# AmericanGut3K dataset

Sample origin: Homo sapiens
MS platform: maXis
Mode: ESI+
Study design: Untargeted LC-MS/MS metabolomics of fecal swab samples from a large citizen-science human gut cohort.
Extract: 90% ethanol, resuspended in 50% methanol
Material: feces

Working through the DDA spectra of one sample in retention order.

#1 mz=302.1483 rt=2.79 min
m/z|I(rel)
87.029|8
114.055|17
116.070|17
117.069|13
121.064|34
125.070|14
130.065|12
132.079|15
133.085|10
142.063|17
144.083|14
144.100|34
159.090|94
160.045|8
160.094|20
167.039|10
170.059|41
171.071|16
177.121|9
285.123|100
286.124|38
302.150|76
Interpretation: trp-pro, NC(Cc1c[nH]c2ccccc12)C(=O)N1CCCC1C(=O)O or a close isomer (C16H19N3O3, [M+H]+). (p = 0.98).
Chance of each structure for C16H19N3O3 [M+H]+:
trp-pro, NC(Cc1c[nH]c2ccccc12)C(=O)N1CCCC1C(=O)O, p=98%
other, p=2%
Peak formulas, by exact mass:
302.150 = C16H20N3O3+ (precursor)
285.123 = C16H17N2O3+
170.059 = C11H8NO+
159.090 = C10H11N2+
144.100 = C7H14NO2+
142.063 = C10H8N+
132.079 = C9H10N+
130.065 = C9H8N+
125.070 = C6H9N2O+
121.064 = C8H9O+
117.069 = C9H9+
116.070 = C5H10NO2+
114.055 = C5H8NO2+

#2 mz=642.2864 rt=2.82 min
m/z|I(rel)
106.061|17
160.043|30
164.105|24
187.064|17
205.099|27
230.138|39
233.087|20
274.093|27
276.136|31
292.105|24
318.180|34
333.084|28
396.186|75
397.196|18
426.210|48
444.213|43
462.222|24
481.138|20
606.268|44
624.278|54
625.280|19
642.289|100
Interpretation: Level 4: C33H38F3N5O5 | [M+H]+.
Peak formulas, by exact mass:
642.289 = C33H39F3N5O5+ (precursor)
624.278 = C33H37F3N5O4+
606.268 = C33H35F3N5O3+
481.138 = C25H21F2N3O5+•
205.099 = C16H13+
164.105 = C10H14NO+

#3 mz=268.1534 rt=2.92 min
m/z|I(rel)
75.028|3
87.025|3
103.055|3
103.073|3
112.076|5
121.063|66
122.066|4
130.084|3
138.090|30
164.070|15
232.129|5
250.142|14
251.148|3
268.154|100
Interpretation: C14H22NO4+; most likely C14H21NO4 as [M+H]+. No structure assigned. Class: Phenols. (p = 0.95).
Chance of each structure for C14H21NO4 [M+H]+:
CC(C)(CO)C(O)C(=O)NCCc1ccc(O)cc1 (in silico), p=22%
other, p=78%
Peak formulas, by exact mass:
268.154 = C14H22NO4+ (precursor)
250.142 = C14H20NO3+
164.070 = C9H10NO2+
138.090 = C8H12NO+
121.063 = C8H9O+
112.076 = C6H10NO+

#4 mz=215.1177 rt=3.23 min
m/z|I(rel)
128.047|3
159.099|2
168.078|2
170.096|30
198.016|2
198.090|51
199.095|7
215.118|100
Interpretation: Composition C13H15N2O+; not identified further. (p = 0.99).
Peak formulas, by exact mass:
215.118 = C13H15N2O+ (precursor)
198.090 = C13H12NO+
170.096 = C12H12N+
168.078 = C12H10N+
128.047 = C9H6N+

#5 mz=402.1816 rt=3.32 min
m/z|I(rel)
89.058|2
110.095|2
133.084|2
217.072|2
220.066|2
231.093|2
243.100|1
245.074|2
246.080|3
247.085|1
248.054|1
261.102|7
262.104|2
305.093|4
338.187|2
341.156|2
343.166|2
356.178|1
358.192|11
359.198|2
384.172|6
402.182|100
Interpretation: moxifloxacin, COc1c(N2CC3CCCNC3C2)c(F)cc2c(=O)c(C(=O)O)cn(C3CC3)c12 or a close isomer (C21H24FN3O4, [M+H]+). Class: Quinolines and derivatives. (p = 0.95).
Chance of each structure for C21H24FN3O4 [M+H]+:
moxifloxacin, COc1c(N2CC3CCCNC3C2)c(F)cc2c(=O)c(C(=O)O)cn(C3CC3)c12, p=43%
COc1cc2c(=O)c(C(=O)O)cn(C3CC3)c2c(F)c1N1CC2CCCNC2C1, p=5%
COc1c(N2CCC(=CCN)CC2)c(F)cc2c(=O)c(C(=O)O)cn(C3CC3)c12, p=4%
other, p=48%
Peak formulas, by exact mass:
402.182 = C21H25FN3O4+ (precursor)
358.192 = C20H25FN3O2+
261.102 = C14H14FN2O2+
247.085 = C13H12FN2O2+
246.080 = C13H11FN2O2+•
245.074 = C18H10F+
220.066 = C16H9F+•
110.095 = C7H12N+

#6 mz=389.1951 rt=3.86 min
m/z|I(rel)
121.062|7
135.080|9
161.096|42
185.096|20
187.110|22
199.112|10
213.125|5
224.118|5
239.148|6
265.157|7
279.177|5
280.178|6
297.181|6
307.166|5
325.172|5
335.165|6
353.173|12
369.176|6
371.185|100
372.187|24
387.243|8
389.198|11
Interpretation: C22H29O6+; most likely C22H28O6 as [M+H]+. No structure assigned. Class: Steroids and steroid derivatives. (p = 0.96).
Chance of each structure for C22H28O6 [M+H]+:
CC1CC2C(C(O)CC3(C)C2CCC3(O)C(=O)C(=O)O)C2(C)C=CC(=O)C=C12 (in silico), p=16%
other, p=84%
Peak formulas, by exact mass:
371.185 = C22H27O5+
353.173 = C22H25O4+
307.166 = C21H23O2+
297.181 = C20H25O2+
265.157 = C19H21O+
239.148 = C10H23O6+
213.125 = C15H17O+
199.112 = C14H15O+
187.110 = C13H15O+
185.096 = C13H13O+
135.080 = C9H11O+

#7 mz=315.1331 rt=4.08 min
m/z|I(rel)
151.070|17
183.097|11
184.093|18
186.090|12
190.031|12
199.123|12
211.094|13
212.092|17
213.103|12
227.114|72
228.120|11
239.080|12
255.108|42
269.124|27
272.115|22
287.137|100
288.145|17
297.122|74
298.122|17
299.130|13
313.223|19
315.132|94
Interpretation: C17H19N2O4+; most likely C17H18N2O4 as [M+H]+. No structure assigned. (p = 0.94).
Peak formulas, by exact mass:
315.132 = C17H19N2O4+ (precursor)
297.122 = C17H17N2O3+
287.137 = C16H19N2O3+
272.115 = C15H16N2O3+•
239.080 = C14H11N2O2+
212.092 = C10H14NO4+
211.094 = C11H15O4+
199.123 = C13H15N2+
186.090 = C12H12NO+
151.070 = C4H11N2O4+

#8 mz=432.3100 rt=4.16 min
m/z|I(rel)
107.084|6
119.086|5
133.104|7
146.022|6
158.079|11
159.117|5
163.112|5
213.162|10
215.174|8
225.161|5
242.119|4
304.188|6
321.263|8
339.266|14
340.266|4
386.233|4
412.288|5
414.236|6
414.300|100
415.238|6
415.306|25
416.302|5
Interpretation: Composition C26H42NO4+; not identified further. Class: Steroids and steroid derivatives. (p = 1.00).
Peak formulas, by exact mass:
414.300 = C26H40NO3+
339.266 = C24H35O+
304.188 = C18H26NO3+
225.161 = C17H21+
213.162 = C16H21+
163.112 = C11H15O+
159.117 = C12H15+
158.079 = C7H12NO3+
119.086 = C9H11+
107.084 = C8H11+
